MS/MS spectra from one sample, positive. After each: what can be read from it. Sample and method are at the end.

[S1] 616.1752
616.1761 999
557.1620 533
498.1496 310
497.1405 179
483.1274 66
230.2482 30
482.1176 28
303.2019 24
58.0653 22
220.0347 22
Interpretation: Unassigned. RT 6.2 min.

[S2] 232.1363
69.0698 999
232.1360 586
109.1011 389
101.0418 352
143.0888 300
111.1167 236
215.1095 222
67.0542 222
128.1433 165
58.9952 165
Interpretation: Peaks explained: 109.1011 C8H13+, 101.0418 C5H9S+, 69.0698 C5H9+. Ion C11H22NO2S+, likely [M+H]+ of C11H21NO2S; structure open. Likely class: Carboxylic acids and derivatives. RT 5.1 min.
Possible structures for C11H21NO2S [M+H]+ (probability): 2-heptan-3-yl-1,3-thiazolidine-4-carboxylic acid, CCCCC(CC)C1NC(C(=O)O)CS1 (0.29) | 2-heptyl-1,3-thiazolidine-4-carboxylic acid, CCCCCCCC1NC(C(=O)O)CS1 (0.18) | CCCCCC(C)C1NC(C(=O)O)CS1 (in silico) (0.03) | not listed (0.50)

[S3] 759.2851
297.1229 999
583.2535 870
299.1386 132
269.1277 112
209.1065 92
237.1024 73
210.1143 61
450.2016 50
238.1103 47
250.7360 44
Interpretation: No confident match or formula. RT 6.4 min.

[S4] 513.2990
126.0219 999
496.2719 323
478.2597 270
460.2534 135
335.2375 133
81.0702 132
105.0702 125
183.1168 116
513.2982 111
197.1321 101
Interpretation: Fragments: 496.2719 C26H42NO6S+, 126.0219 C2H8NO3S+. Ion C26H45N2O6S+, likely [M+NH4]+ of C26H41NO6S; structure open. Likely class: Steroids and steroid derivatives. RT 5.4 min.
Possible structures for C26H41NO6S [M+NH4]+ (probability): CC(CCC(=O)NCCS(=O)(=O)O)C1CCC2C3C(=O)CC4CC(=O)CCC4(C)C3CCC12C (in silico) (0.11) | CC(CCC(=O)NCCS(=O)(=O)O)C1CCC2C3CCC4CC(O)CCC4(C)C3=CC(=O)C12C (in silico) (0.03) | not listed (0.86)

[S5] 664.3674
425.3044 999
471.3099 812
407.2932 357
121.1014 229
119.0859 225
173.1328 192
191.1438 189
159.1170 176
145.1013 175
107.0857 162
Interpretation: Fragment formulas: 471.3099 C29H43O5+, 425.3044 C28H41O3+. Ion C35H54NO11+, likely [M+NH4]+ of C35H50O11; structure open. RT 6.3 min.

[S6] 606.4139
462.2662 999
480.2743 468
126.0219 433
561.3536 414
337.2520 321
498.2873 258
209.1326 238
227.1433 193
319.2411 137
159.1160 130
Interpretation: Unassigned. RT 6.1 min.

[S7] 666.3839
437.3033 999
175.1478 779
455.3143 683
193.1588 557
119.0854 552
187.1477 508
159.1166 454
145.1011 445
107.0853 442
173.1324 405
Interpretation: Ion C35H56NO11+, likely [M+NH4]+ of C35H52O11; structure open. RT 5.7 min.

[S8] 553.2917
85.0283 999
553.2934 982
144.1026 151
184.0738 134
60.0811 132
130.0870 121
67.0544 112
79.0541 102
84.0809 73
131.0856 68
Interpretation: Composition C26H46N2NaO7S+; not identified further. Another ion of the same compound would help confirm this. RT 5.7 min.

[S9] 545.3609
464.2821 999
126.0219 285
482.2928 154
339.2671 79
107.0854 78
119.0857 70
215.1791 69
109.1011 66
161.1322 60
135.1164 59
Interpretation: Peaks explained: 482.2928 C26H44NO5S+, 464.2821 C26H42NO4S+, 215.1791 C16H23+, 126.0219 C2H8NO3S+, 119.0857 C9H11+, 107.0854 C8H11+. Composition C28H53N2O6S+; not identified further. Likely class: Steroids and steroid derivatives. RT 6.4 min.

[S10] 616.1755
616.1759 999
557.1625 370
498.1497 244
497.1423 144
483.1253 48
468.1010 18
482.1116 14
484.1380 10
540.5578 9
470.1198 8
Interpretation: Unknown. RT 6.2 min.

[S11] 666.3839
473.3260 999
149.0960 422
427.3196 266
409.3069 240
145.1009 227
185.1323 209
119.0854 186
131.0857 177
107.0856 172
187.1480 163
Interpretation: Assigned ions: 473.3260 C29H45O5+, 427.3196 C28H43O3+, 149.0960 C10H13O+. Ion C35H56NO11+, likely [M+NH4]+ of C35H52O11; structure open. RT 5.2 min.

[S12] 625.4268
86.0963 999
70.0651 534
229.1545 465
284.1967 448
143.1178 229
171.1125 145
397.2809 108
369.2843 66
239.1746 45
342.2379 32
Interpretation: Fragments: 284.1967 C14H26N3O3+, 229.1545 C11H21N2O3+, 171.1125 C8H15N2O2+, 143.1178 C7H15N2O+, 86.0963 C5H12N+, 70.0651 C4H8N+. Ion C31H57N6O7+, likely [M+H]+ of C31H56N6O7; structure open. RT 5.2 min.

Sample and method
Source: Mus musculus
Acquired on: Q Exactive
Extract: 70% methanol
Material: duodenum
Genotype: wild type
Title: BAAT knockout mouse metabolome
